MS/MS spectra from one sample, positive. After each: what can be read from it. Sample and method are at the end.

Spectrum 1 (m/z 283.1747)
73.029=15%, 87.044=4% <C4H7O2+ (C8H20O5 lost)>, 89.060=100% <C4H9O2+ (piece *CCOCCO)>, 133.086=58%, 177.112=9% <C8H17O4+ (piece *CCOCCOCCOCCO)>, 239.149=35% <C10H23O6+ (C2H4O lost)>,
283.175=3% <C12H27O7+ precursor>
Assignment: C12H26O7, seen as [M+H]+. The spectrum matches Hexaethylene glycol, OCCOCCOCCOCCOCCOCCO (MSI level 2). Class: Organooxygen compounds. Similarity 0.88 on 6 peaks. tR 6 s.

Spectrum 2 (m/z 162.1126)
60.081=18% <C3H10N+ (C4H6O3 lost)>, 85.028=6% <C4H5O2+ (C3H11NO lost)>, 102.091=6% <C5H12NO+ (C2H4O2 lost)>, 103.039=24% <C4H7O3+ (C3H9N lost)>, 104.042=1%, 133.034=4%,
134.035=1%, 135.032=1%, 151.045=1%, 162.112=100% <C7H16NO3+ precursor>
Assignment: The ion is C7H16NO3+. Class: Organonitrogen compounds. Estimated probability 1.00. tR 15 s.

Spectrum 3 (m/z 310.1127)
60.045=26% <C2H6NO+>, 84.045=21% <C4H6NO+>, 85.029=20% <C4H5O2+>, 97.028=19%, 103.039=20% <C4H7O3+>, 112.039=28% <C5H6NO2+ (C6H14O7 lost)>,
121.028=89% <C7H5O2+ (C4H15NO7 lost)>, 126.055=18% <C6H8NO2+ (C5H12O7 lost)>, 130.050=37% <C5H8NO3+ (C6H12O6 lost)>, 148.060=22%, 151.039=21% <C8H7O3+ (C3H13NO6 lost)>, 167.034=69% <C8H7O4+ (C3H13NO5 lost)>,
172.060=21% <C7H10NO4+ (C4H10O5 lost)>, 179.034=26% <C9H7O4+ (C2H13NO5 lost)>, 196.060=29% <C9H10NO4+ (C2H10O5 lost)>, 197.045=47% <C9H9O5+ (C2H11NO4 lost)>, 214.071=21% <C9H12NO5+ (C2H8O4 lost)>, 226.071=32% <C10H12NO5+ (CH8O4 lost)>,
232.081=20% <C9H14NO6+ (C2H6O3 lost)>, 256.081=18% <C11H14NO6+ (3 H2O lost)>, 274.092=100% <C11H16NO7+ (2 H2O lost)>, 292.102=68% <C11H18NO8+ (H2O lost)>
Assignment: Neutral formula C11H19NO9 ([M+H]+); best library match N-acetylneuraminate, SMILES CC(O)=NC1C(O)CC(O)(C(=O)O)OC1C(O)C(O)CO. The spectrum does not separate it from Aceneuramic acid (CC(=O)NC(C(O)CC(=O)C(=O)O)C(O)C(O)C(O)CO). Belongs to Organic oxygen compounds > Organooxygen compounds. tR 18 s.

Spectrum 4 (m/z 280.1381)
69.034=4%, 72.081=24% <C4H10N+>, 84.081=6%, 85.029=6% <C4H5O2+ (C7H17NO5 lost)>, 97.028=7% <C5H5O2+ (C6H17NO5 lost)>, 102.091=4%,
118.086=24% <C5H12NO2+ (C6H10O5 lost)>, 127.039=8% <C6H7O3+ (C5H15NO4 lost)>, 130.086=14%, 150.091=5% <C9H12NO+ (C2H10O6 lost)>, 196.097=10% <C10H14NO3+ (CH8O4 lost)>, 198.112=12% <C10H16NO3+ (CH6O4 lost)>,
216.123=50% <C10H18NO4+ (CH2O2 + H2O lost)>, 217.127=6%, 234.134=13% <C10H20NO5+ (CH2O2 lost)>, 244.082=4%, 244.118=46% <C11H18NO5+ (2 H2O lost)>, 245.121=7%,
262.094=5%, 262.128=100% <C11H20NO6+ (H2O lost)>, 263.131=14%, 280.137=6% <C11H22NO7+ precursor>
Assignment: Level 3: related to the [M+H]+ ion of a known compound, CC(C)CC(NC(C=O)C(O)C(O)C(O)CO)C(=O)O, with -CH2 (-14.0157 Da). That gives C11H21NO7 ([M+H]+). Treat the relationship as a lead only. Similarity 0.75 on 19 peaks. tR 20 s.

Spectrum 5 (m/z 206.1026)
56.050=5% <C3H6N+ (C5H10O5 lost)>, 82.065=8% <C5H8N+ (C3H8O5 lost)>, 85.029=9% <C4H5O2+ (C4H11NO3 lost)>, 86.060=5% <C4H8NO+ (C4H8O4 lost)>, 97.028=9% <C5H5O2+ (C3H11NO3 lost)>, 99.044=5% <C5H7O2+ (C3H9NO3 lost)>,
100.076=100% <C5H10NO+ (C3H6O4 lost)>, 101.079=7%, 102.055=29% <C4H8NO2+ (C4H8O3 lost)>, 109.028=7% <C6H5O2+ (C2H11NO3 lost)>, 114.091=9% <C6H12NO+ (C2H4O4 lost)>, 127.039=5% <C6H7O3+ (C2H9NO2 lost)>,
128.071=12% <C6H10NO2+ (C2H6O3 lost)>, 142.086=18% <C7H12NO2+ (CH2O2 + H2O lost)>, 146.081=61% <C6H12NO3+ (C2H4O2 lost)>, 149.012=4%, 160.097=56% <C7H14NO3+ (CH2O2 lost)>, 161.100=4%,
164.985=5%, 170.081=9% <C8H12NO3+ (2 H2O lost)>, 188.092=21% <C8H14NO4+ (H2O lost)>, 206.103=23% <C8H16NO5+ precursor>
Assignment: Likely formula C8H15NO5 ([M+H]+, ion C8H16NO5+). Class: Carboxylic acids and derivatives. Estimated probability 0.96. tR 21 s.
Structure candidates for C8H15NO5 [M+H]+, most likely first: COC(=O)C(C)NC(C(=O)O)C(C)O (in silico): 0.07; CC(CC(=O)O)NC(C(=O)O)C(C)O (in silico): 0.03; none of these: 0.90

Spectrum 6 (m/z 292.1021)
70.065=59% <C4H8N+>, 84.045=51% <C4H6NO+>, 85.029=30% <C4H5O2+>, 88.039=60% <C3H6NO2+>, 103.039=29% <C4H7O3+ (C7H11NO5 lost)>, 118.086=39% <C5H12NO2+ (C6H6O6 lost)>,
121.028=65% <C7H5O2+ (C4H13NO6 lost)>, 126.055=31% <C6H8NO2+ (C5H10O6 lost)>, 130.050=100% <C5H8NO3+ (C6H10O5 lost)>, 132.066=44% <C5H10NO3+ (C6H8O5 lost)>, 134.045=30% <C4H8NO4+ (C7H10O4 lost)>, 149.012=31%,
160.061=57% <C6H10NO4+ (C5H8O4 lost)>, 164.985=59%, 167.034=42% <C8H7O4+ (C3H11NO4 lost)>, 172.061=32% <C7H10NO4+ (C4H8O4 lost)>, 197.045=35% <C9H9O5+ (C2H9NO3 lost)>, 214.072=31% <C9H12NO5+ (C2H6O3 lost)>,
232.082=35% <C9H14NO6+ (C2H4O2 lost)>, 256.081=29% <C11H14NO6+ (2 H2O lost)>, 274.092=90% <C11H16NO7+ (H2O lost)>, 292.103=45% <C11H18NO8+ precursor>
Assignment: The ion is C11H18NO8+. Estimated probability 1.00. tR 21 s.

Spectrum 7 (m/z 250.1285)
72.081=21% <C4H10N+ (C6H10O6 lost)>, 84.081=13% <C5H10N+ (C5H10O6 lost)>, 103.039=7% <C4H7O3+ (C6H13NO3 lost)>, 114.066=7%, 118.086=22% <C5H12NO2+ (C5H8O4 lost)>, 130.086=19% <C6H12NO2+ (C4H8O4 lost)>,
131.002=7%, 131.058=9%, 149.012=17%, 150.092=5% <C9H12NO+ (CH8O5 lost)>, 168.102=21% <C9H14NO2+ (CH6O4 lost)>, 174.992=9%,
186.113=100% <C9H16NO3+ (CH2O2 + H2O lost)>, 187.116=11%, 193.002=6%, 204.123=45% <C9H18NO4+ (CH2O2 lost)>, 205.127=5%, 214.107=54% <C10H16NO4+ (2 H2O lost)>,
215.111=8%, 232.118=94% <C10H18NO5+ (H2O lost)>, 233.122=13%, 250.127=11% <C10H20NO6+ precursor>
Assignment: Likely formula C10H19NO6 ([M+H]+, ion C10H20NO6+). Class: Carboxylic acids and derivatives. Estimated probability 0.98. tR 21 s.
Structure candidates for C10H19NO6 [M+H]+, most likely first: CC(C)C(NCC1(O)OCC(O)C1O)C(=O)O (in silico): 0.14; CC(C)C(NCC(=O)C(O)C(O)CO)C(=O)O: 0.13; O=C(O)CCCCNCC1(O)OCC(O)C1O: 0.04; none of these: 0.69

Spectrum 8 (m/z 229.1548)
58.066=2%, 60.081=3% <C3H10N+ (C8H11NO3 lost)>, 70.065=8% <C4H8N+ (C7H13NO3 lost)>, 100.076=63% <C5H10NO+ (C6H11NO2 lost)>, 105.037=2%, 114.091=6% <C6H12NO+ (C5H9NO2 lost)>,
124.076=2%, 135.023=3%, 142.086=14% <C7H12NO2+ (C4H9NO lost)>, 154.982=5%, 155.030=2%, 155.082=5% <C7H11N2O2+ (C4H10O lost)>,
166.048=2%, 167.082=2%, 173.039=2%, 199.008=5%, 209.060=14%, 211.108=3%,
213.160=3%, 229.155=100% <C11H21N2O3+ precursor>
Assignment: The ion is C11H21N2O3+. Estimated probability 0.97. tR 22 s.
Structure candidates, most likely first: Tmap, CC(C(=O)N1CCCC1C(=O)[O-])[N+](C)(C)C as [M]+: 0.23; C[N+](C)(C)CCC(=O)N1CCCC1C(=O)O as [M]+ (in silico): 0.03; none of these: 0.74

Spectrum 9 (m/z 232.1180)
70.065=39% <C4H8N+ (C6H10O5 lost)>, 74.060=36% <C3H8NO+ (C7H10O4 lost)>, 84.045=76% <C4H6NO+ (C6H12O4 lost)>, 86.097=66% <C5H12N+ (C5H6O5 lost)>, 88.076=16% <C4H10NO+ (C6H8O4 lost)>, 100.076=44% <C5H10NO+ (C5H8O4 lost)>,
101.079=31%, 102.055=27% <C4H8NO2+ (C6H10O3 lost)>, 103.039=15% <C4H7O3+ (C6H11NO2 lost)>, 112.076=21% <C6H10NO+ (C4H8O4 lost)>, 114.091=14% <C6H12NO+ (C4H6O4 lost)>, 115.037=27%,
120.066=100% <C4H10NO3+ (C6H8O2 lost)>, 130.050=28% <C5H8NO3+ (C5H10O2 lost)>, 140.071=29% <C7H10NO2+ (C3H8O3 lost)>, 168.066=17% <C8H10NO3+ (C2H8O2 lost)>, 168.102=25% <C9H14NO2+ (CH2O2 + H2O lost)>, 186.113=94% <C9H16NO3+ (CH2O2 lost)>,
213.088=15%, 214.073=14%, 214.108=30% <C10H16NO4+ (H2O lost)>, 232.117=34% <C10H18NO5+ precursor>
Assignment: The ion is C10H18NO5+. Class: Carboxylic acids and derivatives. Estimated probability 1.00. tR 22 s.

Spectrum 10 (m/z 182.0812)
57.070=6%, 91.054=6% <C7H7+ (C2H5NO3 lost)>, 95.049=3% <C6H7O+ (C3H5NO2 lost)>, 113.964=4%, 119.049=20% <C8H7O+ (CH5NO2 lost)>, 123.044=37% <C7H7O2+ (C2H5NO lost)>,
124.047=3%, 125.071=21%, 136.076=100% <C8H10NO+ (CH2O2 lost)>, 137.079=9%, 147.044=19% <C9H7O2+ (H2O + NH3 lost)>, 165.055=47% <C9H9O3+ (NH3 lost)>,
166.058=5%, 182.081=8% <C9H12NO3+ precursor>
Assignment: Tyrosine, C9H11NO3, [M+H]+, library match (level 2). SMILES NC(Cc1ccc(O)cc1)C(=O)O. Class: Carboxylic acids and derivatives. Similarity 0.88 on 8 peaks. tR 23 s.

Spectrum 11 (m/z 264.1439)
86.097=23% <C5H12N+ (C6H10O6 lost)>, 87.032=4%, 88.039=10% <C3H6NO2+ (C8H16O4 lost)>, 98.096=7% <C6H12N+ (C5H10O6 lost)>, 103.039=4%, 131.058=14%,
132.102=7% <C6H14NO2+ (C5H8O4 lost)>, 144.102=11% <C7H14NO2+ (C4H8O4 lost)>, 164.107=5% <C10H14NO+ (CH8O5 lost)>, 164.985=27%, 182.118=21% <C10H16NO2+ (CH6O4 lost)>, 190.071=4% <C7H12NO5+ (C4H10O lost)>,
200.128=100% <C10H18NO3+ (CH2O2 + H2O lost)>, 201.131=12%, 210.113=5% <C11H16NO3+ (3 H2O lost)>, 218.139=38% <C10H20NO4+ (CH2O2 lost)>, 219.142=4%, 228.123=62% <C11H18NO4+ (2 H2O lost)>,
229.126=9%, 246.133=79% <C11H20NO5+ (H2O lost)>, 247.137=12%, 264.144=8% <C11H22NO6+ precursor>
Assignment: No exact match. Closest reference: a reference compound, CC(C)CC(NC(C=O)C(O)C(O)C(O)CO)C(=O)O ([M+H]+ 294.1547), shifted by -30.0106 (-CH2O). Formula C11H21NO6, [M+H]+. The link is tentative. tR 25 s.

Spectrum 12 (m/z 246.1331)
62.060=10% <C2H8NO+ (C9H12O4 lost)>, 70.065=9% <C4H8N+ (C7H12O5 lost)>, 73.029=10% <C3H5O2+ (C8H15NO3 lost)>, 86.097=24% <C5H12N+ (C6H8O5 lost)>, 87.032=9%, 99.044=10% <C5H7O2+ (C6H13NO3 lost)>,
102.091=33% <C5H12NO+ (C6H8O4 lost)>, 112.076=9% <C6H10NO+ (C5H10O4 lost)>, 113.035=9%, 121.065=63% <C8H9O+ (C3H11NO4 lost)>, 122.068=9%, 130.050=9% <C5H8NO3+ (C6H12O2 lost)>,
131.058=18%, 139.086=9%, 182.118=31% <C10H16NO2+ (CH2O2 + H2O lost)>, 200.128=100% <C10H18NO3+ (CH2O2 lost)>, 201.132=12%, 218.138=12% <C10H20NO4+ (CO lost)>,
228.089=8%, 228.123=52% <C11H18NO4+ (H2O lost)>, 229.126=9%, 246.133=42% <C11H20NO5+ precursor>
Assignment: The ion is C11H20NO5+. Class: Carboxylic acids and derivatives. Estimated probability 0.92. tR 25 s.

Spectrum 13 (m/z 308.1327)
81.034=6% <C5H5O+>, 86.097=34% <C5H12N+>, 97.029=14% <C5H5O2+>, 128.107=10% <C7H14NO+ (C5H8O7 lost)>, 132.102=9% <C6H14NO2+ (C6H8O6 lost)>, 149.012=6%,
164.082=12%, 164.107=6% <C10H14NO+ (C2H8O7 lost)>, 177.007=6%, 207.054=12% <C10H9NO4+•>, 216.050=6%, 226.107=29% <C11H16NO4+ (CH6O4 lost)>,
234.061=6% <C8H12NO7+ (C4H10O lost)>, 244.118=100% <C11H18NO5+ (CH2O2 + H2O lost)>, 245.121=14%, 262.128=57% <C11H20NO6+ (CH2O2 lost)>, 263.131=6%, 272.113=88% <C12H18NO6+ (2 H2O lost)>,
273.116=14%, 290.123=91% <C12H20NO7+ (H2O lost)>, 291.126=14%, 308.134=38% <C12H22NO8+ precursor>
Assignment: Likely formula C12H21NO8 ([M+H]+, ion C12H22NO8+). Class: Carboxylic acids and derivatives. Estimated probability 0.97. tR 27 s.
Structure candidates for C12H21NO8 [M+H]+, most likely first: CC(C)CC(NC(=O)C1OC(O)C(O)C(O)C1O)C(=O)O (in silico): 0.10; none of these: 0.90

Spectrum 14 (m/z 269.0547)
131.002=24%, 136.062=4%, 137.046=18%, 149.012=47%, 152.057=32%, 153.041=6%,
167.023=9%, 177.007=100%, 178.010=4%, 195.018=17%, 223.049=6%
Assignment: Not annotated. tR 27 s.

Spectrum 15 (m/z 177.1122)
56.965=4%, 58.066=4%, 89.060=100% <C4H9O2+ (C4H8O2 lost)>, 90.063=5%, 119.049=10%, 131.002=9%,
133.086=6%, 149.012=20%, 167.023=4%, 177.112=19% <C8H17O4+ precursor>
Assignment: The ion is C8H17O4+. Estimated probability 1.00. tR 36 s.

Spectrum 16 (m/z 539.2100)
84.045=19% <C4H6NO+>, 98.060=7% <C5H8NO+>, 108.044=13% <C6H6NO+>, 109.029=3%, 126.055=100% <C6H8NO2+>, 127.059=5%,
138.055=17% <C7H8NO2+>, 168.066=58% <C8H10NO3+>, 169.069=5%, 186.076=4% <C8H12NO4+>, 228.087=14% <C10H14NO5+>, 318.118=45% <C13H20NO8+>,
319.122=5%
Assignment: Likely formula C21H34N2O14 ([M+H]+, ion C21H35N2O14+). Class: Organooxygen compounds. Estimated probability 0.99. tR 43 s.
Structure candidates for C21H34N2O14 [M+H]+, most likely first: (DAG)(NAM)-None, CC(=O)NC1C(OC2C(CO)OC(O)C(NC(C)=O)C2OC(C)C(=O)O)OC(COC(C)=O)C(O)C1O: 0.12; CC(=O)NC1C(O)OC(CO)C(OC2OC(COC(C)=O)C(O)C(OC(C)C(=O)O)C2NC(C)=O)C1O (in silico): 0.08; (NAG)(DAM)-None, CC(=O)NC1C(OC2C(COC(C)=O)OC(O)C(NC(C)=O)C2OC(C)C(=O)O)OC(CO)C(O)C1O: 0.05; none of these: 0.75

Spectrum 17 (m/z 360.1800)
73.029=3%, 86.097=4% <C5H12N+>, 89.060=4%, 105.034=29% <C7H5O+>, 105.070=53% <C8H9+>, 122.097=75% <C8H12N+>,
123.099=7%, 133.086=4%, 140.069=7%, 149.060=7% <C9H9O2+>, 163.076=100% <C10H11O2+ (C10H15NO3 lost)>, 164.079=14%,
231.105=3%, 269.150=7%, 343.186=7%
Assignment: The ion is C20H26NO5+. Class: Benzene and substituted derivatives. Estimated probability 0.93. tR 44 s.
Structure candidates, most likely first: Di(propylene glycol) dibenzoate, CC(COCC(C)OC(=O)c1ccccc1)OC(=O)c1ccccc1 as [M+NH4]+: 0.30; 2-(2-benzoyloxypropoxy)propyl benzoate, CC(COC(=O)c1ccccc1)OCC(C)OC(=O)c1ccccc1 as [M+NH4]+: 0.06; COC(=O)C1=COC(OC(=O)NCCc2ccccc2)C2C(C)CCC12 as [M+H]+: 0.03; none of these: 0.61

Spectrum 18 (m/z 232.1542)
60.081=8% <C3H10N+ (C8H12O4 lost)>, 69.070=6% <C5H9+ (C6H13NO4 lost)>, 74.060=6% <C3H8NO+ (C8H14O3 lost)>, 81.070=23% <C6H9+ (C5H13NO4 lost)>, 83.049=12% <C5H7O+ (C6H15NO3 lost)>, 85.029=88% <C4H5O2+ (C7H17NO2 lost)>,
86.097=100% <C5H12N+ (C6H10O4 lost)>, 95.049=14% <C6H7O+ (C5H15NO3 lost)>, 97.065=16% <C6H9O+ (C5H13NO3 lost)>, 99.044=10% <C5H7O2+ (C6H15NO2 lost)>, 127.075=26% <C7H11O2+ (C4H11NO2 lost)>, 133.966=10%,
137.060=10% <C8H9O2+ (C3H13NO2 lost)>, 145.966=17%, 149.012=18%, 151.977=19%, 163.977=11%, 173.081=15% <C8H13O4+ (C3H9N lost)>,
187.076=14%, 191.971=19%, 215.089=81%, 232.154=49% <C11H22NO4+ precursor>
Assignment: acylcarnitine; CAR 4:0; C11H21NO4; [M+H]+. Branching and the place of the chain on the backbone are not determined. tR 47 s.

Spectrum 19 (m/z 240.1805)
59.050=5% <C3H7O+ (C7H19NO4 lost)>, 71.049=15% <C4H7O+ (C6H19NO4 lost)>, 73.029=15% <C3H5O2+ (C7H21NO3 lost)>, 87.044=4% <C4H7O2+ (C6H19NO3 lost)>, 89.060=76% <C4H9O2+ (C6H17NO3 lost)>, 90.063=4%,
105.034=10%, 107.070=8% <C4H11O3+ (C6H15NO2 lost)>, 115.075=43% <C6H11O2+ (C4H15NO3 lost)>, 116.079=3%, 133.086=39%, 134.089=3%,
151.097=7% <C6H15O4+ (C4H11NO lost)>, 159.102=3%, 163.075=8%, 177.113=6% <C8H17O4+ (C2H9NO lost)>, 195.123=100% <C8H19O5+ (C2H7N lost)>, 196.126=10%
Assignment: Likely formula C10H22O5 ([M+NH4]+, ion C10H26NO5+). Class: Organooxygen compounds. Estimated probability 0.94. tR 50 s.
Structure candidates for C10H22O5 [M+NH4]+, most likely first: 3,6,9,12-Tetraoxatetradecan-1-ol, CCOCCOCCOCCOCCO: 0.54; none of these: 0.46

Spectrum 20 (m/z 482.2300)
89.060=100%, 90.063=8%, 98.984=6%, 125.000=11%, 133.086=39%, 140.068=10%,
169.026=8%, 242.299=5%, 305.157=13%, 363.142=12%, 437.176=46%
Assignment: Not annotated. tR 51 s.

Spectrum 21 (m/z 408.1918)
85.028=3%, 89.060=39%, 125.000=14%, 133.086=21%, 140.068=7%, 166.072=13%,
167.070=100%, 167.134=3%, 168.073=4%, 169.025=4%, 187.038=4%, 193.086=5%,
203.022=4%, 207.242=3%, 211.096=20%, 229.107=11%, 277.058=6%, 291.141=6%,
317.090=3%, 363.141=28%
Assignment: No confident match or formula. tR 53 s.

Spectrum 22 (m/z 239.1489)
89.060=100% <C4H9O2+ (C6H14O4 lost)>, 90.063=4%, 133.086=39%, 151.097=3%, 177.112=4% <C8H17O4+ (C2H6O2 lost)>, 195.123=19% <C8H19O5+ (C2H4O lost)>,
239.149=7% <C10H23O6+ precursor>
Assignment: The ion is C10H23O6+. Class: Organooxygen compounds. May be an in-source fragment. Estimated probability 1.00. tR 56 s.

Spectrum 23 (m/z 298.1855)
69.034=45% <C4H5O+>, 70.065=9%, 85.065=13% <C5H9O+>, 87.044=63% <C4H7O2+>, 89.060=100% <C4H9O2+>, 95.049=11% <C6H7O+>,
101.060=12% <C5H9O2+ (C7H19NO5 lost)>, 103.039=28% <C4H7O3+ (C8H21NO4 lost)>, 107.070=14% <C4H11O3+ (C8H17NO4 lost)>, 112.087=8%, 113.060=92% <C6H9O2+ (C6H19NO5 lost)>, 114.063=9%,
131.070=27% <C6H11O3+ (C6H17NO4 lost)>, 133.086=42%, 151.097=32% <C6H15O4+ (C6H13NO3 lost)>, 170.057=30%, 175.097=48%, 219.124=17% <C10H19O5+ (C2H9NO2 lost)>,
235.118=51% <C10H19O6+ (C2H9NO lost)>, 257.034=14%, 263.149=18% <C12H23O6+ (H2O + NH3 lost)>, 281.159=55% <C12H25O7+ (NH3 lost)>
Assignment: Likely formula C12H24O7 ([M+NH4]+, ion C12H28NO7+). Estimated probability 1.00. tR 57 s.

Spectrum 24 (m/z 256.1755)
89.060=100% <C4H9O2+ (piece *CCOCCO)>, 90.063=5%, 133.086=57%, 134.089=4%, 151.097=5% <C6H15O4+ (piece *OCCOCCOCCO)>, 177.112=8% <C8H17O4+ (piece *CCOCCOCCOCCO)>,
195.123=4%, 239.149=55% <C10H23O6+ (NH3 lost)>, 240.152=8%
Assignment: pentaethylene glycol, OCCOCCOCCOCCOCCO; C10H22O6, [M+NH4]+. No standard was run. Class: Organooxygen compounds. Estimated probability 0.91. tR 57 s.
Structure candidates for C10H22O6 [M+NH4]+, most likely first: pentaethylene glycol, OCCOCCOCCOCCOCCO: 0.91; none of these: 0.09

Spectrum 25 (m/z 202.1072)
55.018=7% <C3H3O+ (C6H13NO3 lost)>, 57.034=8% <C3H5O+ (C6H11NO3 lost)>, 86.060=11%, 93.070=7% <C7H9+ (C2H7NO4 lost)>, 95.049=10% <C6H7O+ (C3H9NO3 lost)>, 97.065=14% <C6H9O+ (C3H7NO3 lost)>,
99.044=11% <C5H7O2+ (C4H9NO2 lost)>, 109.065=16% <C7H9O+ (C2H7NO3 lost)>, 111.081=12% <C7H11O+ (C2H5NO3 lost)>, 113.060=7% <C6H9O2+ (C3H7NO2 lost)>, 113.096=11% <C7H13O+ (C2H3NO3 lost)>, 121.065=20% <C8H9O+ (CH7NO3 lost)>,
125.060=100% <C7H9O2+ (C2H7NO2 lost)>, 125.096=10% <C8H13O+ (CH3NO3 lost)>, 126.063=9%, 139.075=25% <C8H11O2+ (CH5NO2 lost)>, 149.060=14% <C9H9O2+ (2 H2O + NH3 lost)>, 155.107=9%,
167.070=51% <C9H11O3+ (H2O + NH3 lost)>, 185.081=78% <C9H13O4+ (NH3 lost)>, 186.085=7%, 202.107=16% <C9H16NO4+ precursor>
Assignment: The ion is C9H16NO4+. Estimated probability 1.00. tR 57 s.

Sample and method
Sample origin: Homo sapiens
MS platform: Q Exactive
Method: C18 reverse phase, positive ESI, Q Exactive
Extract: ethanol-water (9:1)
Time: day 7
Material: feces
Tags: SEED, untargeted metabolomics, fecal
Accession: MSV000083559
